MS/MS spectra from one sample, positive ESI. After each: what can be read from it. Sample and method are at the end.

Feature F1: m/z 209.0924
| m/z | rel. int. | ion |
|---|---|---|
| 94.0653 | 100 | C6H8N+ from *c1ccccc1N |
| 99.0078 | 13 | C4H3O3+ (C6H10N2 lost) |
| 104.0495 | 6 | C7H6N+ (C3H7NO3 lost) |
| 118.0653 | 17 | C8H8N+ (C2H5NO3 lost) |
| 120.0445 | 27 | C7H6NO+ from *C(=O)c1ccccc1N |
| 132.0443 | 6 | C8H6NO+ (C2H7NO2 lost) |
| 136.0759 | 48 | C8H10NO+ from *CC(=O)c1ccccc1N |
| 146.0602 | 81 | C9H8NO+ (CH5NO2 lost) |
| 150.0551 | 37 | C8H8NO2+ (C2H5NO lost) |
| 163.0868 | 9 | C9H11N2O+ (CH2O2 lost) |
| 164.0708 | 10 | C9H10NO2+ (CH3NO lost) |
| 174.0552 | 47 | C10H8NO2+ (H2O + NH3 lost) |
| 192.0657 | 67 | C10H10NO3+ (NH3 lost) |
| 209.0951 | 11 |  |
Identity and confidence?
[M+H]+, C10H12N2O3, Nc1ccccc1C(=O)CC(N)C(=O)O, Kynurenine [level 2]. Compound class: Organic oxygen compounds / Organooxygen compounds. Observed at 1.5 min.

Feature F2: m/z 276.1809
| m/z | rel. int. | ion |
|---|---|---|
| 85.0287 | 100 | C4H5O2+ (C9H21NO3 lost) |
| 97.0649 | 4 | C6H9O+ (C7H17NO4 lost) |
| 98.0603 | 8 | C5H8NO+ (C8H18O4 lost) |
| 99.0444 | 5 | C5H7O2+ (C8H19NO3 lost) |
| 103.0392 | 9 | C4H7O3+ (C9H19NO2 lost) |
| 115.0755 | 6 | C6H11O2+ (C7H15NO3 lost) |
| 144.1019 | 4 |  |
| 145.0499 | 13 | C6H9O4+ (C7H17NO lost) |
| 184.0976 | 7 |  |
| 199.0964 | 4 | C10H15O4+ (C3H11NO lost) |
| 217.1079 | 10 | C10H17O5+ (C3H9N lost) |
| 230.1394 | 6 | C11H20NO4+ (C2H6O lost) |
| 258.1534 | 5 |  |
| 276.1834 | 39 | C13H26NO5+ precursor |
Identity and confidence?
CAR 6:0;O, C13H25NO5, [M+H]+; acylcarnitine by its class-specific fragments. Only the carbons, unsaturation and extra oxygens of the chain are known. Observed at 2.6 min.

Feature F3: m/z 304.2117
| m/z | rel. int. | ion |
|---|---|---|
| 85.0286 | 100 | C4H5O2+ |
| 97.1013 | 5 | C7H13+ |
| 99.0442 | 31 | C5H7O2+ |
| 117.0547 | 8 | C5H9O3+ (C10H21NO2 lost) |
| 125.0963 | 13 | C8H13O+ (C7H17NO4 lost) |
| 142.0325 | 3 |  |
| 143.1070 | 3 |  |
| 144.1022 | 3 |  |
| 227.1282 | 22 | C12H19O4+ (C3H11NO lost) |
| 259.0753 | 2 |  |
| 269.1028 | 3 |  |
| 304.2139 | 52 | C15H30NO5+ precursor |
What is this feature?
Lipid: CAR 8:0;O (C15H29NO5, [M+H]+). Observed at 3.5 min.

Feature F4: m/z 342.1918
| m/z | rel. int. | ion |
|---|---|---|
| 85.0286 | 62 | C4H5O2+ |
| 93.0700 | 15 | C7H9+ |
| 121.0649 | 21 | C8H9O+ |
| 130.0864 | 20 | C6H12NO2+ |
| 135.0805 | 24 | C9H11O+ |
| 163.0755 | 54 | C10H11O2+ (C7H17NO4 lost) |
| 236.1282 | 27 | C13H18NO3+ (C4H10O3 lost) |
| 264.1226 | 25 | C14H18NO4+ (C3H10O2 lost) |
| 265.1066 | 16 | C14H17O5+ (C3H11NO lost) |
| 292.1180 | 26 |  |
| 307.1173 | 22 |  |
| 310.1278 | 34 |  |
| 325.1276 | 17 |  |
| 342.1924 | 100 | C17H28NO6+ precursor |
What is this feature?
Lipid: CAR 10:3;O2 (C17H27NO6, [M+H]+). Only the carbons, unsaturation and extra oxygens of the chain are known. Observed at 4.3 min.

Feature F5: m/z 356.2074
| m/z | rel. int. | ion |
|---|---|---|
| 79.0545 | 9 | C6H7+ |
| 85.0286 | 65 | C4H5O2+ |
| 93.0700 | 17 | C7H9+ |
| 99.0442 | 11 | C5H7O2+ |
| 117.0700 | 14 | C9H9+ |
| 121.0649 | 24 | C8H9O+ |
| 135.0805 | 26 | C9H11O+ |
| 157.0498 | 8 | C7H9O4+ (C11H21NO2 lost) |
| 163.0756 | 73 | C10H11O2+ (C8H19NO4 lost) |
| 181.0860 | 9 | C10H13O3+ (C8H17NO3 lost) |
| 265.1070 | 17 |  |
| 321.1329 | 10 |  |
| 339.1437 | 10 |  |
| 356.2075 | 100 | C18H30NO6+ precursor |
Identity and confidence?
acylcarnitine; CAR 11:3;O2; C18H29NO6; [M+H]+. Observed at 5.4 min.

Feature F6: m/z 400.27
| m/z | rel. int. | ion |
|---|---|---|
| 85.0286 | 26 | C4H5O2+ |
| 91.0543 | 11 | C7H7+ |
| 95.0856 | 14 | C7H11+ |
| 105.0700 | 10 | C8H9+ |
| 119.0857 | 14 | C9H11+ |
| 133.1013 | 9 | C10H13+ |
| 161.1328 | 28 | C12H17+ |
| 232.1185 | 12 | C10H18NO5+ (C11H20O lost) |
| 305.1383 | 10 |  |
| 319.1538 | 9 |  |
| 333.1332 | 11 |  |
| 347.1489 | 9 |  |
| 365.1597 | 18 |  |
| 400.2724 | 100 | C21H38NO6+ precursor |
What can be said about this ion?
Lipid: CAR 14:2;O2 (C21H37NO6, [M+H]+). Only the carbons, unsaturation and extra oxygens of the chain are known. Observed at 5.8 min.

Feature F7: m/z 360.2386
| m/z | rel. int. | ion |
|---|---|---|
| 81.0701 | 8 | C6H9+ |
| 85.0286 | 81 | C4H5O2+ |
| 99.0441 | 40 | C5H7O2+ |
| 121.1013 | 20 | C9H13+ |
| 139.1119 | 36 | C9H15O+ |
| 144.1022 | 7 | C7H14NO2+ |
| 185.1175 | 10 | C10H17O3+ (C8H17NO3 lost) |
| 203.1279 | 69 | C10H19O4+ (C8H15NO2 lost) |
| 265.1069 | 9 |  |
| 276.0900 | 8 |  |
| 287.1490 | 26 | C14H23O6+ (C4H11N lost) |
| 311.1122 | 9 |  |
| 325.1280 | 8 |  |
| 360.2389 | 100 | C18H34NO6+ precursor |
Identity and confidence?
Lipid: CAR 11:1;O2 (C18H33NO6, [M+H]+). Observed at 6.2 min.

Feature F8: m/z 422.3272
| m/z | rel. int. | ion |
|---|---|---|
| 79.0545 | 59 | C6H7+ |
| 81.0701 | 69 | C6H9+ |
| 91.0544 | 96 | C7H7+ |
| 93.0701 | 89 | C7H9+ |
| 95.0856 | 79 | C7H11+ |
| 105.0700 | 73 | C8H9+ |
| 117.0700 | 100 | C9H9+ |
| 119.0857 | 89 | C9H11+ |
| 129.0700 | 73 | C10H9+ |
| 131.0857 | 97 | C10H11+ |
| 133.1012 | 61 | C10H13+ |
| 143.0858 | 86 | C11H11+ |
| 145.1013 | 69 |  |
| 171.1170 | 63 | C13H15+ |
Which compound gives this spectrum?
Level 3: C25H40O4 | [M+NH4]+ | MG 22:5 or isomer. The chain is known only by its carbons and double bonds. (monoacylglycerol). Observed at 11.1 min.

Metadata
Source given for the study: environmental samples
Acquired on: Q Exactive
Extract: solid-phase extraction (PPL)
Setting: coral reef, Moorea
Material: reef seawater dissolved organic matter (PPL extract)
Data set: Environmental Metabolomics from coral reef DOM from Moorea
